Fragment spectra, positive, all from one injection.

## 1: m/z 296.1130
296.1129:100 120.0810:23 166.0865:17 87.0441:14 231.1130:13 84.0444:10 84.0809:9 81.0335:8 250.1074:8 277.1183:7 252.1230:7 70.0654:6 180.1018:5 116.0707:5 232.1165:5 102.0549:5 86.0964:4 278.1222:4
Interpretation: Fragment formulas: 166.0865 C9H12NO2+, 120.0810 C8H10N+. C14H18NO6+; most likely C14H17NO6 as [M+H]+. No structure assigned. (p = 0.87). Eluted at 1.3 min.

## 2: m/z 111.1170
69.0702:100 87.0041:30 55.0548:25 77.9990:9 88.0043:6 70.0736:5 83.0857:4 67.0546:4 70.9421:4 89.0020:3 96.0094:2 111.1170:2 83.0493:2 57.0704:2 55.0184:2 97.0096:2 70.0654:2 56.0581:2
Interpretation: Fragments: 69.0702 C5H9+, 55.0548 C4H7+. The ion is C8H15+. (p = 0.99). Eluted at 2.3 min.

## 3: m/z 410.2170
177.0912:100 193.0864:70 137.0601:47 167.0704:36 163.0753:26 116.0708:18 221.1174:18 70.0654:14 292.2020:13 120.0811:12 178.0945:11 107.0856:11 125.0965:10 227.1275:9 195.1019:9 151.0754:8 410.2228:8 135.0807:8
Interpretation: C21H32NO7+; most likely C21H28O7 as [M+NH4]+. No structure assigned. (p = 0.92). Eluted at 3.1 min.

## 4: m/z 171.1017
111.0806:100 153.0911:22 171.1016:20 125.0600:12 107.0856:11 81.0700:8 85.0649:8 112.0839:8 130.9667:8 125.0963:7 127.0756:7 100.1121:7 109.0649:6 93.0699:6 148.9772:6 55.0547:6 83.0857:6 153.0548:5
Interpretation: Peaks explained: 153.0911 C9H13O2+, 125.0600 C7H9O2+, 111.0806 C7H11O+, 107.0856 C8H11+, 85.0649 C5H9O+, 81.0700 C6H9+. Level 3: related to the [M+H]+ ion of 6-[(2Z)-pent-2-en-1-yl]oxan-2-one, CCC=CCC1CCCC(=O)O1, with +O -CH2 (+1.9793 Da). Ion C9H15O3+, neutral C9H14O3. The scaffold is a hypothesis. Eluted at 0.7 min.

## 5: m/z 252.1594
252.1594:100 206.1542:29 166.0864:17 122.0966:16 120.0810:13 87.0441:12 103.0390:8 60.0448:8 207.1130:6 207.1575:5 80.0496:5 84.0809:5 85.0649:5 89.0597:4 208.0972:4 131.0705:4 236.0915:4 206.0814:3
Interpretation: Assigned ions: 206.1542 C13H20NO+, 166.0864 C9H12NO2+. The ion is C14H22NO3+. (p = 0.99). Eluted at 0.9 min.

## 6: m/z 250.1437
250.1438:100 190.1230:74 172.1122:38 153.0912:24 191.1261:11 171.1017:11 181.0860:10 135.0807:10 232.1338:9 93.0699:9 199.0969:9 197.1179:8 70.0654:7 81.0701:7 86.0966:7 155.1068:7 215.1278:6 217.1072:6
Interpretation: Main product ions: 190.1230 C12H16NO+, 172.1122 C12H14N+. The ion is C14H20NO3+. (p = 0.98). Eluted at 2.1 min.

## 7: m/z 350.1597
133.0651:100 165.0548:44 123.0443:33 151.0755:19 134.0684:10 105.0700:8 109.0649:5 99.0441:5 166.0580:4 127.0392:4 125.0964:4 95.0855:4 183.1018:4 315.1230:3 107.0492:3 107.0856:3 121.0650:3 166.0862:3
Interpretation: Fragments: 165.0548 C9H9O3+, 151.0755 C9H11O2+, 133.0651 C9H9O+, 123.0443 C7H7O2+, 109.0649 C7H9O+, 105.0700 C8H9+. C18H24NO6+; most likely C18H20O6 as [M+NH4]+. No structure assigned. (p = 0.96). Eluted at 3.4 min.

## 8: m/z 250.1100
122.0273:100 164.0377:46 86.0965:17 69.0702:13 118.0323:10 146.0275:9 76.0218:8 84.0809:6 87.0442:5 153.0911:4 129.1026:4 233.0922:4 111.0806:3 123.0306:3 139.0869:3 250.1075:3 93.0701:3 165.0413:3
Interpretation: Fragments: 164.0377 C5H10NO3S+, 122.0273 C3H8NO2S+, 86.0965 C5H12N+. C10H20NO4S+; most likely C10H19NO4S as [M+H]+. No structure assigned. Class: Carboxylic acids and derivatives. (p = 0.94). Eluted at 1.9 min.
Structure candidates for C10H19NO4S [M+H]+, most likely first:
N-acetylfelinine*, CC(=O)NC(CSC(C)(C)CCO)C(=O)O, p=17%
CC(=O)NC(CSCCC(C)(C)O)C(=O)O, p=4%
none of these, p=79%

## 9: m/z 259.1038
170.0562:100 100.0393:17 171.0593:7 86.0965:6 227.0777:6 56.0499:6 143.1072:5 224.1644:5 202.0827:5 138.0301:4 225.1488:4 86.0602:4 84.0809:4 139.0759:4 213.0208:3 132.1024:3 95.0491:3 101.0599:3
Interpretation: Assigned ions: 170.0562 C6H8N3O3+, 100.0393 C4H6NO2+, 86.0965 C5H12N+. C9H15N4O5+; most likely C9H14N4O5 as [M+H]+. No structure assigned. (p = 0.94). Eluted at 1.1 min.

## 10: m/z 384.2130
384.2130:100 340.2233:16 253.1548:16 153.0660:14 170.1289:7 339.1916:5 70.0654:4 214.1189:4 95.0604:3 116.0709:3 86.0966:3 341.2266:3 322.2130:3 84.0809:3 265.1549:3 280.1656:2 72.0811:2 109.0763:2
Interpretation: Assigned ions: 340.2233 C17H30N3O4+, 253.1548 C13H21N2O3+, 170.1289 C8H16N3O+, 153.0660 C7H9N2O2+. C18H30N3O6+ fits the precursor and fragments; [M+H]+ of C18H29N3O6. Structure not assigned. Eluted at 2.2 min.

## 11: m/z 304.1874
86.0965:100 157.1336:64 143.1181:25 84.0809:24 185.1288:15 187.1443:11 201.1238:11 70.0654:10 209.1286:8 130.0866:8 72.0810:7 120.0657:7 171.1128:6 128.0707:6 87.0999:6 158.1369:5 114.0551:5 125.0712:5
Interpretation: Fragment formulas: 157.1336 C8H17N2O+, 143.1181 C7H15N2O+, 86.0965 C5H12N+. C13H26N3O5+; most likely C13H25N3O5 as [M+H]+. No structure assigned. Class: Polypeptides. (p = 0.97). Eluted at 0.5 min.
Structure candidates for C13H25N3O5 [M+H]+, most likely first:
Ile-Ala-Thr, CCC(C)C(N)C(=O)NC(C)C(=O)NC(C(=O)O)C(C)O, p=24%
Leu-Ala-Thr, CC(C)CC(N)C(=O)NC(C)C(=O)NC(C(=O)O)C(C)O, p=6%
none of these, p=70%

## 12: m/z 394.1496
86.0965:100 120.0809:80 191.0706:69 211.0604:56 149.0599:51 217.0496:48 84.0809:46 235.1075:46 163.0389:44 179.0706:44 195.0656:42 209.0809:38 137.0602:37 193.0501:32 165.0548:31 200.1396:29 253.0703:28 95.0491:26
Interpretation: Peaks explained: 211.0604 C10H11O5+, 191.0706 C11H11O3+, 149.0599 C9H9O2+. The ion is C19H24NO8+. (p = 0.93). Eluted at 2.8 min.

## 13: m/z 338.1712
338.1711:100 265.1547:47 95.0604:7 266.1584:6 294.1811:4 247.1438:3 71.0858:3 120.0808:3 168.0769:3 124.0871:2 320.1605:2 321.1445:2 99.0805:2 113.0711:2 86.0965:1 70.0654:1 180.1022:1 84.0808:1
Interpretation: Fragments: 294.1811 C15H24N3O3+, 265.1547 C14H21N2O3+, 247.1438 C14H19N2O2+, 95.0604 C5H7N2+. Tentative composition C16H24N3O5+. (p = 0.66). Eluted at 1.4 min.

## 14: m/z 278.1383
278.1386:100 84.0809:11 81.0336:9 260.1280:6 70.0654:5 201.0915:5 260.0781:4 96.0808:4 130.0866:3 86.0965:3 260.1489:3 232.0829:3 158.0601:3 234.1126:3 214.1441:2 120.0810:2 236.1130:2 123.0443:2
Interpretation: Fragment formulas: 260.1280 C15H18NO3+, 84.0809 C5H10N+, 81.0336 C5H5O+, 70.0654 C4H8N+. The ion is C15H20NO4+. (p = 0.96). Eluted at 0.5 min.

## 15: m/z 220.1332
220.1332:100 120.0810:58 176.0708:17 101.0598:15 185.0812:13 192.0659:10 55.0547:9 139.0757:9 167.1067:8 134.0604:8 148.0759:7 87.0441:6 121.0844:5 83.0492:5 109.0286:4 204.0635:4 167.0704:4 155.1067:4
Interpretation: Fragment formulas: 176.0708 C10H10NO2+, 120.0810 C8H10N+, 101.0598 C5H9O2+, 55.0547 C4H7+. The ion is C13H18NO2+. (p = 0.93). Eluted at 1.0 min.

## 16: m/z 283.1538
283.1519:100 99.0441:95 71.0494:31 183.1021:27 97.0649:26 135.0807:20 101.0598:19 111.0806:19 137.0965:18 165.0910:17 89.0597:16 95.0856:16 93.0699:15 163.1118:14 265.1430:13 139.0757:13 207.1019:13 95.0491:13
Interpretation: No confident match or formula. Eluted at 3.0 min.

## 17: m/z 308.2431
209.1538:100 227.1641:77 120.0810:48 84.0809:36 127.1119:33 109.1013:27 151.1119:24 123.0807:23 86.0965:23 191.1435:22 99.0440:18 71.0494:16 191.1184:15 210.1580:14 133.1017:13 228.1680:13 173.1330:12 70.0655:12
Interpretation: Fragment formulas: 227.1641 C13H23O3+, 209.1538 C13H21O2+, 127.1119 C8H15O+. The ion is C15H34NO5+. (p = 0.93). Eluted at 1.1 min.

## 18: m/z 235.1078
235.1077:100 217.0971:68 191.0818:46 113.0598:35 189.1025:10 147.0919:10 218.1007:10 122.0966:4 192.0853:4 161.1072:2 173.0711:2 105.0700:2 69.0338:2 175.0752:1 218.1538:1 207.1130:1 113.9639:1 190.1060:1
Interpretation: Assigned ions: 217.0971 C12H13N2O2+, 191.0818 C10H11N2O2+, 189.1025 C11H13N2O+, 147.0919 C9H11N2+, 122.0966 C8H12N+, 113.0598 C6H9O2+. The ion is C12H15N2O3+. (p = 1.00). Eluted at 2.8 min.

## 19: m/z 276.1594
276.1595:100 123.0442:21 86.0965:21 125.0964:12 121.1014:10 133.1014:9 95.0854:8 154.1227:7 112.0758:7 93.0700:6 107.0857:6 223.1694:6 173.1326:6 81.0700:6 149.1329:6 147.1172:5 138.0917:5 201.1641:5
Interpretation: Fragment formulas: 125.0964 C8H13O+, 123.0442 C7H7O2+, 121.1014 C9H13+, 86.0965 C5H12N+. C16H22NO3+; most likely C16H21NO3 as [M+H]+. No structure assigned. (p = 0.95). Eluted at 3.6 min.
Structure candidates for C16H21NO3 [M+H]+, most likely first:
O=C(C=CCCc1ccc(O)c(O)c1)N1CCCCC1 (in silico), p=15%
none of these, p=85%

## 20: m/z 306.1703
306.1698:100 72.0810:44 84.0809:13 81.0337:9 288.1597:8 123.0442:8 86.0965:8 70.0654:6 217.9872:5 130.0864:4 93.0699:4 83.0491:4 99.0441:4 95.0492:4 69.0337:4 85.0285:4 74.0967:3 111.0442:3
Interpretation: Fragment formulas: 288.1597 C17H22NO3+, 123.0442 C7H7O2+, 86.0965 C5H12N+, 84.0809 C5H10N+, 81.0337 C5H5O+, 72.0810 C4H10N+. Tentative composition C17H24NO4+. (p = 0.82). Eluted at 0.9 min.

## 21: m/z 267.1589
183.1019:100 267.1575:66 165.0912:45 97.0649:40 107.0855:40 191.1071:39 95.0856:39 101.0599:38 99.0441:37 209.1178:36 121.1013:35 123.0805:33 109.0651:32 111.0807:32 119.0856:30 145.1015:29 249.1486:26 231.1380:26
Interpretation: Not annotated. Eluted at 3.5 min.

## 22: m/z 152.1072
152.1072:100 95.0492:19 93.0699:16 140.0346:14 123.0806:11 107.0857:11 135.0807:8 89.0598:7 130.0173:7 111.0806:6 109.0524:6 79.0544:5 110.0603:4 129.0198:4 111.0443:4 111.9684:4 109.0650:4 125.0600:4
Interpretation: Main product ions: 135.0807 C9H11O+, 123.0806 C8H11O+, 111.0806 C7H11O+, 107.0857 C8H11+, 95.0492 C6H7O+, 93.0699 C7H9+. The ion is C9H14NO+. (p = 0.99). Eluted at 1.7 min.

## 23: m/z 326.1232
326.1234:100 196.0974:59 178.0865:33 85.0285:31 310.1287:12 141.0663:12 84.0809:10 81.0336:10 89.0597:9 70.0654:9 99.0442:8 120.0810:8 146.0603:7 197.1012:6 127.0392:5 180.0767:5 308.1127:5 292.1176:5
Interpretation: Tentative composition C15H20NO7+. (p = 0.63). Eluted at 0.7 min.

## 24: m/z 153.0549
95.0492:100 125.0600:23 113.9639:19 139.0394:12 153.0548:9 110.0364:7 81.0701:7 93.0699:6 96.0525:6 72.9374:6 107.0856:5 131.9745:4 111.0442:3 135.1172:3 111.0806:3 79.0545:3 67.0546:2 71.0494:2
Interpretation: Peaks explained: 139.0394 C7H7O3+, 125.0600 C7H9O2+, 95.0492 C6H7O+. The ion is C8H9O3+. (p = 1.00). Eluted at 2.1 min.

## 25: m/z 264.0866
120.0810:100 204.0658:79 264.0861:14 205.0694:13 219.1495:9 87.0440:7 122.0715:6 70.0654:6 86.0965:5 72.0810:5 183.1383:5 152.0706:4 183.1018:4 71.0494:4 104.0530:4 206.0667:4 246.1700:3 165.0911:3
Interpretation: Peaks explained: 204.0658 C11H10NO3+, 120.0810 C8H10N+, 87.0440 C4H7O2+. Tentative composition C13H14NO5+. (p = 0.72). Eluted at 1.6 min.
Structure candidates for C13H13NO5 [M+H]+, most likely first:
O=C(O)C=CC(=O)NC(Cc1ccccc1)C(=O)O, p=11%
none of these, p=89%

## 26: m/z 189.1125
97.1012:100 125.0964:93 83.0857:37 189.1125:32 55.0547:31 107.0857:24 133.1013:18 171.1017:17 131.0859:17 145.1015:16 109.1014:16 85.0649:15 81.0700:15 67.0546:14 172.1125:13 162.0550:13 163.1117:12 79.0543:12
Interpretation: Main product ions: 171.1017 C9H15O3+, 125.0964 C8H13O+, 107.0857 C8H11+, 97.1012 C7H13+, 83.0857 C6H11+, 55.0547 C4H7+. C9H17O4+; most likely C9H16O4 as [M+H]+. No structure assigned. Class: Fatty Acyls. (p = 0.93). Eluted at 3.1 min.
Structure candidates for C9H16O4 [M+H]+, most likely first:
Azelaic acid, O=C(O)CCCCCCCC(=O)O, p=49%
3-ethylheptanedioic acid, CCC(CCCC(=O)O)CC(=O)O, p=3%
3,4-dimethylheptanedioic acid, CC(CCC(=O)O)C(C)CC(=O)O, p=3%
none of these, p=45%

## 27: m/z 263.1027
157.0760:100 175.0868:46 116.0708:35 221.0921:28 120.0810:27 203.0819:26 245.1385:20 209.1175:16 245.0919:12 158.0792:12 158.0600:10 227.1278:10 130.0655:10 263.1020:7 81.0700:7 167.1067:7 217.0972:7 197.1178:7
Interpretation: Fragment formulas: 175.0868 C10H11N2O+, 157.0760 C10H9N2+. C13H15N2O4+; most likely C13H14N2O4 as [M+H]+. No structure assigned. Class: Indoles and derivatives. (p = 0.94). Eluted at 2.2 min.
Structure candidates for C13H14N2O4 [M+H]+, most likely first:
CC(=O)N1C(C(=O)O)CC2(O)c3ccccc3NC12, p=40%
2-acetamido-3-(2-oxo-1,3-dihydroindol-3-yl)propanoic acid, CC(=O)NC(CC1C(=O)Nc2ccccc21)C(=O)O, p=16%
none of these, p=44%

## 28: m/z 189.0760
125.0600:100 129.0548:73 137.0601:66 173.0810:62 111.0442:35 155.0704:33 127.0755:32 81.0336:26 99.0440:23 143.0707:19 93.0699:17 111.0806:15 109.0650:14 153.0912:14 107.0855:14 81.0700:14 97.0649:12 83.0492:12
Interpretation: Assigned ions: 129.0548 C6H9O3+, 127.0755 C7H11O2+, 125.0600 C7H9O2+, 111.0442 C6H7O2+, 99.0440 C5H7O2+, 81.0336 C5H5O+. The ion is C8H13O5+. (p = 0.99). Eluted at 1.2 min.

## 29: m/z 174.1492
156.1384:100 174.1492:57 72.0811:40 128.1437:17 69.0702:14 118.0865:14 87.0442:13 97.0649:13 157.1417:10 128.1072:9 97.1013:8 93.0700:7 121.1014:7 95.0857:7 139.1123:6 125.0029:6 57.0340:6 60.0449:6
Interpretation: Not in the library, but it fragments like Allyl hexanoate (C=CCOC(=O)CCCCC) offset by +17.0265 = +H3N. Ion formula C9H20NO2+. The scaffold is a hypothesis. Eluted at 2.1 min.

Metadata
Source: Homo sapiens
Mass spectrometer: Q Exactive
Study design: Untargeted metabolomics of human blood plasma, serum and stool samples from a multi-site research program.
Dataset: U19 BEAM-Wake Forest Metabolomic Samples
